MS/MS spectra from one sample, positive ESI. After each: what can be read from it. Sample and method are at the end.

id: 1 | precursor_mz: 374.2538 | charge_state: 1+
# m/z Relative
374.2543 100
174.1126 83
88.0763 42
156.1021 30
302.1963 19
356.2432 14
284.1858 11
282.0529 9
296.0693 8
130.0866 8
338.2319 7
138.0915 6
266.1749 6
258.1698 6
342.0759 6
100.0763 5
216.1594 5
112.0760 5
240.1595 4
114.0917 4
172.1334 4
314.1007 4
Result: C19H36NO6+; most likely C19H35NO6 as [M+H]+. No structure assigned. (p = 0.81). Retention 6.8 min.
Fragment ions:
- 374.2543 precursor
- 356.2432 C19H34NO5+
- 338.2319 C19H32NO4+
- 302.1963 C15H28NO5+
- 284.1858 C15H26NO4+
- 258.1698 C13H24NO4+
- 240.1595 C13H22NO3+
- 216.1594 C11H22NO3+
- 174.1126 C8H16NO3+
- 172.1334 C9H18NO2+
- 156.1021 C8H14NO2+
- 138.0915 C8H12NO+
- 130.0866 C6H12NO2+
- 114.0917 C6H12NO+
- 112.0760 C6H10NO+
- 100.0763 C5H10NO+
- 88.0763 C4H10NO+

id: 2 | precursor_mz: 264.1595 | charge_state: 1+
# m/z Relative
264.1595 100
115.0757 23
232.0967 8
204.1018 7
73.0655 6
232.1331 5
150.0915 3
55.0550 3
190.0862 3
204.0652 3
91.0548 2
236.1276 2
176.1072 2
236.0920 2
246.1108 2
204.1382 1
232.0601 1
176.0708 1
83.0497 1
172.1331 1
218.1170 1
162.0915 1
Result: Ion formula C15H22NO3+; adduct and structure open. (p = 0.99). Retention 6.8 min.
Fragment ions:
- 264.1595 precursor
- 236.1276 C13H18NO3+
- 232.1331 C14H18NO2+
- 218.1170 C13H16NO2+
- 204.1382 C13H18NO+
- 204.1018 C12H14NO2+
- 190.0862 C11H12NO2+
- 176.1072 C11H14NO+
- 176.0708 C10H10NO2+
- 172.1331 C9H18NO2+
- 162.0915 C10H12NO+
- 150.0915 C9H12NO+
- 115.0757 C6H11O2+
- 91.0548 C7H7+
- 83.0497 C5H7O+
- 73.0655 C4H9O+
- 55.0550 C4H7+

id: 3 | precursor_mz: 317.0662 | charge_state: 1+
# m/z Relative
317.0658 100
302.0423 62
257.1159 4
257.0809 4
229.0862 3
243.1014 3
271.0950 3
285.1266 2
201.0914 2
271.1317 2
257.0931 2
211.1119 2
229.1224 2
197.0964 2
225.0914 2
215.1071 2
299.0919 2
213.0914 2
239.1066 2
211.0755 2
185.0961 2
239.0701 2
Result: Ion formula C16H13O7+; adduct and structure open. (p = 0.99). Retention 6.7 min.
Fragment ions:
- 317.0658 precursor
- 302.0423 C15H10O7+•
- 229.0862 C14H13O3+

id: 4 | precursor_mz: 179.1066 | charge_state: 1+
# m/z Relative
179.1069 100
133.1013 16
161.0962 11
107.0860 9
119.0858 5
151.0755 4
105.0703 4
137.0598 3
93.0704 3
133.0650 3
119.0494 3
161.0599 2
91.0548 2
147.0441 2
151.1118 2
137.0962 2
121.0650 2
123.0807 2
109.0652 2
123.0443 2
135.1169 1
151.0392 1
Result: Ion formula C11H15O2+; adduct and structure open. (p = 1.00). Retention 6.5 min.
Fragment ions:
- 179.1069 precursor
- 161.0962 C11H13O+
- 151.1118 C10H15O+
- 151.0755 C9H11O2+
- 137.0962 C9H13O+
- 137.0598 C8H9O2+
- 135.1169 C10H15+
- 133.1013 C10H13+
- 133.0650 C9H9O+
- 123.0807 C8H11O+
- 123.0443 C7H7O2+
- 121.0650 C8H9O+
- 119.0858 C9H11+
- 119.0494 C8H7O+
- 109.0652 C7H9O+
- 107.0860 C8H11+
- 105.0703 C8H9+
- 93.0704 C7H9+
- 91.0548 C7H7+

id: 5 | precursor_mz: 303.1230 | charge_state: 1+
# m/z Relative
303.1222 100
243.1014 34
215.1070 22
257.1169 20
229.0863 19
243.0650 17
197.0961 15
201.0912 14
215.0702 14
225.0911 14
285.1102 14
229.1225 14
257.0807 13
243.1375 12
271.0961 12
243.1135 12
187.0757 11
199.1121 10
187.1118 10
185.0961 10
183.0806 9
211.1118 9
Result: Ion formula C17H19O5+; adduct and structure open. (p = 0.99). Retention 6.8 min.
Fragment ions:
- 303.1222 precursor
- 271.0961 C16H15O4+
- 257.1169 C16H17O3+
- 257.0807 C15H13O4+
- 243.1014 C15H15O3+
- 243.0650 C14H11O4+
- 229.1225 C15H17O2+
- 229.0863 C14H13O3+
- 225.0911 C15H13O2+
- 215.1070 C14H15O2+
- 215.0702 C13H11O3+
- 211.1118 C15H15O+
- 201.0912 C13H13O2+
- 199.1121 C14H15O+
- 197.0961 C14H13O+
- 187.1118 C13H15O+
- 187.0757 C12H11O2+
- 185.0961 C13H13O+
- 183.0806 C13H11O+

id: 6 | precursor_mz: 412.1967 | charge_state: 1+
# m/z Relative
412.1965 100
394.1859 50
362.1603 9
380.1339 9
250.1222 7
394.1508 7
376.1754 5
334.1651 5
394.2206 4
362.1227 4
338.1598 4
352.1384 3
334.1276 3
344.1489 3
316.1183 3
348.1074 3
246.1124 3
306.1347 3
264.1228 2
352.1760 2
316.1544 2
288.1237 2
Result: Ion formula probably C20H30NO8+. (p = 0.78). Retention 6.5 min.
Fragment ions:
- 412.1965 precursor
- 394.1859 C20H28NO7+
- 376.1754 C20H26NO6+
- 362.1603 C19H24NO6+
- 352.1760 C18H26NO6+
- 352.1384 C17H22NO7+
- 344.1489 C19H22NO5+
- 338.1598 C17H24NO6+
- 334.1651 C18H24NO5+
- 316.1544 C18H22NO4+
- 316.1183 C17H18NO5+
- 306.1347 C16H20NO5+
- 264.1228 C14H18NO4+
- 250.1222 C17H16NO+
- 246.1124 C14H16NO3+

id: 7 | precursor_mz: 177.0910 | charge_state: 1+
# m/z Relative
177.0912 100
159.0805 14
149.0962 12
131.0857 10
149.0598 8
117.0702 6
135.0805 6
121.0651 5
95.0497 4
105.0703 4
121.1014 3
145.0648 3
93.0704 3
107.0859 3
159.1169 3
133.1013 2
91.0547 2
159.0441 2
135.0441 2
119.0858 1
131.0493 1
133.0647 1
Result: Ion formula C11H13O2+; adduct and structure open. (p = 1.00). Retention 6.5 min.
Fragment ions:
- 177.0912 precursor
- 159.0805 C11H11O+
- 149.0962 C10H13O+
- 149.0598 C9H9O2+
- 145.0648 C10H9O+
- 135.0805 C9H11O+
- 135.0441 C8H7O2+
- 133.1013 C10H13+
- 133.0647 C9H9O+
- 131.0857 C10H11+
- 131.0493 C9H7O+
- 121.1014 C9H13+
- 121.0651 C8H9O+
- 119.0858 C9H11+
- 117.0702 C9H9+
- 107.0859 C8H11+
- 105.0703 C8H9+
- 95.0497 C6H7O+
- 93.0704 C7H9+
- 91.0547 C7H7+

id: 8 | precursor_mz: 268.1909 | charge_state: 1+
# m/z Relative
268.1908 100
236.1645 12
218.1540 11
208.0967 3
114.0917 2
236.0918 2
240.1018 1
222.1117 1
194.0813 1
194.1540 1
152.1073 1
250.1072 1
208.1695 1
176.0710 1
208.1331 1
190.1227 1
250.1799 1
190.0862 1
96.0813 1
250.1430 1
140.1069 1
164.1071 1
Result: Ion formula C15H26NO3+; adduct and structure open. (p = 1.00). Retention 6.6 min.
Fragment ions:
- 268.1908 precursor
- 250.1799 C15H24NO2+
- 236.1645 C14H22NO2+
- 218.1540 C14H20NO+
- 208.1695 C13H22NO+
- 208.1331 C12H18NO2+
- 194.1540 C12H20NO+
- 190.1227 C12H16NO+
- 164.1071 C10H14NO+
- 152.1073 C9H14NO+
- 140.1069 C8H14NO+
- 114.0917 C6H12NO+
- 96.0813 C6H10N+

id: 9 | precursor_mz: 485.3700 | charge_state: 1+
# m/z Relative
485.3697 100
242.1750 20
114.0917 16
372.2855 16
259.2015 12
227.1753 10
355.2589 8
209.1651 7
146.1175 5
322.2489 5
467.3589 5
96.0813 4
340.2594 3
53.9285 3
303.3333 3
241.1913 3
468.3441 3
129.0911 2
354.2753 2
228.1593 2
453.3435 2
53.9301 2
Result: C25H49N4O5+; most likely C25H48N4O5 as [M+H]+. No structure assigned. (p = 0.99). Retention 6.5 min.
Fragment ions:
- 485.3697 precursor
- 468.3441 C25H46N3O5+
- 467.3589 C25H47N4O4+
- 453.3435 C24H45N4O4+
- 372.2855 C19H38N3O4+
- 355.2589 C19H35N2O4+
- 354.2753 C19H36N3O3+
- 340.2594 C18H34N3O3+
- 322.2489 C18H32N3O2+
- 259.2015 C13H27N2O3+
- 242.1750 C13H24NO3+
- 241.1913 C13H25N2O2+
- 228.1593 C12H22NO3+
- 227.1753 C12H23N2O2+
- 209.1651 C12H21N2O+
- 146.1175 C7H16NO2+
- 129.0911 C7H13O2+
- 114.0917 C6H12NO+
- 96.0813 C6H10N+
Chance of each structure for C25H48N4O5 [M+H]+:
- COC(=O)CCCCCNC(=O)CCCCCNC(=O)CCCCCNC(=O)CCCCCN (in silico), p=0.21
- none of these, p=0.79

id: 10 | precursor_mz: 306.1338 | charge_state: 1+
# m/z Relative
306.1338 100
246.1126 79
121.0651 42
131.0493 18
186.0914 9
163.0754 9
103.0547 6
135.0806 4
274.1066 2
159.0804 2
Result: Ion formula C16H20NO5+; adduct and structure open. Class: Carboxylic acids and derivatives. (p = 1.00). Retention 6.4 min.
Fragment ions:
- 306.1338 precursor
- 246.1126 C14H16NO3+
- 186.0914 C12H12NO+
- 163.0754 C10H11O2+
- 135.0806 C9H11O+
- 131.0493 C9H7O+
- 121.0651 C8H9O+
- 103.0547 C8H7+

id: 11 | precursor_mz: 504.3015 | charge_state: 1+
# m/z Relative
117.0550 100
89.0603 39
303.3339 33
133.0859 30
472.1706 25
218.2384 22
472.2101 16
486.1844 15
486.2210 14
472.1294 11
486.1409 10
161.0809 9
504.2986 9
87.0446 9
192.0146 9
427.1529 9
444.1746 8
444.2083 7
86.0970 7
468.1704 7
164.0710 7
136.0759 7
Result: Ion formula C21H46NO12+; adduct and structure open. (p = 0.95). Retention 6.5 min.
Fragment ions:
- 504.2986 precursor
- 192.0146 C5H6NO7+
- 164.0710 C9H10NO2+
- 161.0809 C7H13O4+
- 133.0859 C6H13O3+
- 117.0550 C5H9O3+
- 89.0603 C4H9O2+
- 87.0446 C4H7O2+
Chance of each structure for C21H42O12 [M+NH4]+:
- O=C(O)CCOCCOCCOCCOCCOCCOCCOCCOCCOCCO, p=0.13
- COC(=O)COCCOCCOCCOCCOCCOCCOCCOCCOCCO, p=0.04
- none of these, p=0.83

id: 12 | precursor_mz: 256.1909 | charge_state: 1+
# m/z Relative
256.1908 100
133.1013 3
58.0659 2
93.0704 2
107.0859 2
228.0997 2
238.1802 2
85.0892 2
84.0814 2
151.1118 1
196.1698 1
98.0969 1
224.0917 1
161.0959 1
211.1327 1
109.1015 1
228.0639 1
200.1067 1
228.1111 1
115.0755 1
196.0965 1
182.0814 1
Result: Ion formula C14H26NO3+; adduct and structure open. (p = 0.95). Retention 6.5 min.
Fragment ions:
- 256.1908 precursor
- 238.1802 C14H24NO2+
- 211.1327 C12H19O3+
- 196.1698 C12H22NO+
- 161.0959 C11H13O+
- 151.1118 C10H15O+
- 133.1013 C10H13+
- 115.0755 C6H11O2+
- 109.1015 C8H13+
- 107.0859 C8H11+
- 98.0969 C6H12N+
- 93.0704 C7H9+
- 84.0814 C5H10N+
- 58.0659 C3H8N+

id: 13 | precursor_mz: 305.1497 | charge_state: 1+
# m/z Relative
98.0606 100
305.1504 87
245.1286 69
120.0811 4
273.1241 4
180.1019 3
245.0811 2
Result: Ion formula C16H21N2O4+; adduct and structure open. Class: Carboxylic acids and derivatives. (p = 1.00). Retention 6.6 min.
Fragment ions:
- 305.1504 precursor
- 245.1286 C14H17N2O2+
- 120.0811 C8H10N+
- 98.0606 C5H8NO+
Chance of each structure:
- CNC(CCC(=O)O)C(=O)NC(Cc1ccccc1)C(=O)OC as [M+H-H2O]+, p=0.09
- COC(=O)C(Cc1ccccc1)NC(=O)C1CCCN1C=O as [M+H]+, p=0.09
- COC(=O)C(Cc1ccccc1)NC(=O)C1CCC(=O)N1C as [M+H]+ (in silico), p=0.06
- none of these, p=0.76

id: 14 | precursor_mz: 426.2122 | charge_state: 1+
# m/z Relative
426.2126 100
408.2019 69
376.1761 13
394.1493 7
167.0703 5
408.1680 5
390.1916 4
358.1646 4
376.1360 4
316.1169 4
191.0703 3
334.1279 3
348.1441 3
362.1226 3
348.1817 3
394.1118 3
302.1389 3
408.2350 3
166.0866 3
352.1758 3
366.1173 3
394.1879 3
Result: Ion formula probably C21H32NO8+. (p = 0.82). Retention 6.6 min.
Fragment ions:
- 426.2126 precursor
- 408.2019 C21H30NO7+
- 390.1916 C21H28NO6+
- 376.1761 C20H26NO6+
- 358.1646 C20H24NO5+
- 352.1758 C18H26NO6+
- 348.1817 C19H26NO5+
- 348.1441 C18H22NO6+
- 191.0703 C11H11O3+
- 167.0703 C9H11O3+
- 166.0866 C9H12NO2+

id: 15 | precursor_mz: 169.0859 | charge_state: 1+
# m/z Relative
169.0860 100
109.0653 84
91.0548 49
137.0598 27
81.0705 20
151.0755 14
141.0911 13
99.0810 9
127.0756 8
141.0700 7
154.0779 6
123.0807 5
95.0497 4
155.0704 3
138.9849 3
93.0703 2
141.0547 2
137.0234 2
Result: Ion formula C9H13O3+; adduct and structure open. (p = 1.00). Retention 6.8 min.
Fragment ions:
- 169.0860 precursor
- 151.0755 C9H11O2+
- 141.0911 C8H13O2+
- 137.0598 C8H9O2+
- 127.0756 C7H11O2+
- 123.0807 C8H11O+
- 109.0653 C7H9O+
- 99.0810 C6H11O+
- 95.0497 C6H7O+
- 91.0548 C7H7+
- 81.0705 C6H9+

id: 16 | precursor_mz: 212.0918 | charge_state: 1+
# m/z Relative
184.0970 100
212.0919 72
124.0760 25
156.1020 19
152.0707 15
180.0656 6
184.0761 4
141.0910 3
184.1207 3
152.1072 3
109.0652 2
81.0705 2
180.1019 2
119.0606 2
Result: Ion formula C10H14NO4+; adduct and structure open. (p = 0.99). Retention 6.6 min.
Fragment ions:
- 212.0919 precursor
- 184.0970 C9H14NO3+
- 180.0656 C9H10NO3+
- 156.1020 C8H14NO2+
- 152.0707 C8H10NO2+
- 124.0760 C7H10NO+

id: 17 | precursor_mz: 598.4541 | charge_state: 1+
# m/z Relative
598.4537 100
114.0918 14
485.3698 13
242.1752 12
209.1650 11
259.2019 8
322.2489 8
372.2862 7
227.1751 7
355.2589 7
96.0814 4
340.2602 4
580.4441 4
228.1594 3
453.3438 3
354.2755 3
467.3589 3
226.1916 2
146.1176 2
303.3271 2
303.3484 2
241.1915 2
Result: C31H60N5O6+; most likely C31H59N5O6 as [M+H]+. No structure assigned. (p = 0.99). Retention 6.7 min.
Fragment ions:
- 598.4537 precursor
- 580.4441 C31H58N5O5+
- 485.3698 C25H49N4O5+
- 467.3589 C25H47N4O4+
- 453.3438 C24H45N4O4+
- 372.2862 C19H38N3O4+
- 355.2589 C19H35N2O4+
- 354.2755 C19H36N3O3+
- 340.2602 C18H34N3O3+
- 322.2489 C18H32N3O2+
- 259.2019 C13H27N2O3+
- 242.1752 C13H24NO3+
- 241.1915 C13H25N2O2+
- 228.1594 C12H22NO3+
- 227.1751 C12H23N2O2+
- 226.1916 C12H24N3O+
- 209.1650 C12H21N2O+
- 146.1176 C7H16NO2+
- 114.0918 C6H12NO+
- 96.0814 C6H10N+
Chance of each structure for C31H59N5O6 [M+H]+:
- COC(=O)CCCCCNC(=O)CCCCCNC(=O)CCCCCNC(=O)CCCCCNC(=O)CCCCCN (in silico), p=0.18
- none of these, p=0.82

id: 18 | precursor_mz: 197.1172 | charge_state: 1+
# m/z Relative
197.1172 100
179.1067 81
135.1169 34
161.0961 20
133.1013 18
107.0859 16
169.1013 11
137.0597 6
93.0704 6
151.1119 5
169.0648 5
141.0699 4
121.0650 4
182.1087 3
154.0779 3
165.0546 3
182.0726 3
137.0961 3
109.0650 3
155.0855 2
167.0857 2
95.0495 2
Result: C11H16O3, seen as [M+H]+. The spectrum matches Loliolide, CC1(C)CC(O)CC2(C)OC(=O)C=C12 (MSI level 2). Retention 6.4 min.
Fragment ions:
- 197.1172 precursor
- 179.1067 C11H15O2+
- 161.0961 C11H13O+
- 151.1119 C10H15O+
- 137.0961 C9H13O+
- 137.0597 C8H9O2+
- 135.1169 C10H15+
- 133.1013 C10H13+
- 121.0650 C8H9O+
- 109.0650 C7H9O+
- 107.0859 C8H11+
- 95.0495 C6H7O+
- 93.0704 C7H9+

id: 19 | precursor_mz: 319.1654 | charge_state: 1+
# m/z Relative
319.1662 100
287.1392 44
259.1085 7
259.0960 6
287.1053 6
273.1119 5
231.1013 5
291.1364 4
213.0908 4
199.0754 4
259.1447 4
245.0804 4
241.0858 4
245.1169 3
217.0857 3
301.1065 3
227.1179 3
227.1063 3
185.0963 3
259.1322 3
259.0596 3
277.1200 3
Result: Formula C17H22N2O4 ([M+H]+), rings plus double bonds: 8. No structure assigned. Retention 6.4 min.
Fragment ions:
- 319.1662 precursor
- 287.1392 C16H19N2O3+
- 277.1200 C14H17N2O4+
- 273.1119 C16H17O4+
- 259.1447 C15H19N2O2+
- 259.1085 C14H15N2O3+
- 259.0960 C15H15O4+
- 245.1169 C15H17O3+
- 245.0804 C14H13O4+
- 241.0858 C15H13O3+
- 231.1013 C14H15O3+
- 227.1179 C14H15N2O+
- 227.1063 C15H15O2+
- 217.0857 C13H13O3+
- 213.0908 C14H13O2+
- 199.0754 C13H11O2+
- 185.0963 C13H13O+

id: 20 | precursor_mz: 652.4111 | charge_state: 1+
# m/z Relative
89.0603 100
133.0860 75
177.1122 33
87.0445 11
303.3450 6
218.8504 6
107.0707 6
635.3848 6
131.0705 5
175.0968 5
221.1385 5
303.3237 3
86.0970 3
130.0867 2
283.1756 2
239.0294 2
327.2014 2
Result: Tentative: HO-PEG14-OH (C28H58O15, [M+NH4]+), OCCOCCOCCOCCOCCOCCOCCOCCOCCOCCOCCOCCOCCOCCO, or a close isomer. Retention 6.4 min.
Fragment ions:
- 635.3848 C28H59O15+
- 221.1385 C10H21O5+
- 177.1122 C8H17O4+
- 175.0968 C8H15O4+
- 133.0860 C6H13O3+
- 131.0705 C6H11O3+
- 89.0603 C4H9O2+
- 87.0445 C4H7O2+

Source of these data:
Listed for the study as a whole: Synechococcus, environmental samples
Instrument: Orbitrap QExactive HF
Preparation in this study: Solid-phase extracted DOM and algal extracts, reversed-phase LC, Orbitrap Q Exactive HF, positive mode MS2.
Study design: Interlaboratory comparison of LC-MS/MS analysis of marine dissolved organic matter and algal extracts. Samples include algal extract, a marine DOM mixture, and their mixtures at different ratios, with blanks and QC.
Material: mixture of algal extract and marine DOM
Title: DOM Interlab-LCMS 2021 - lab15
Accession: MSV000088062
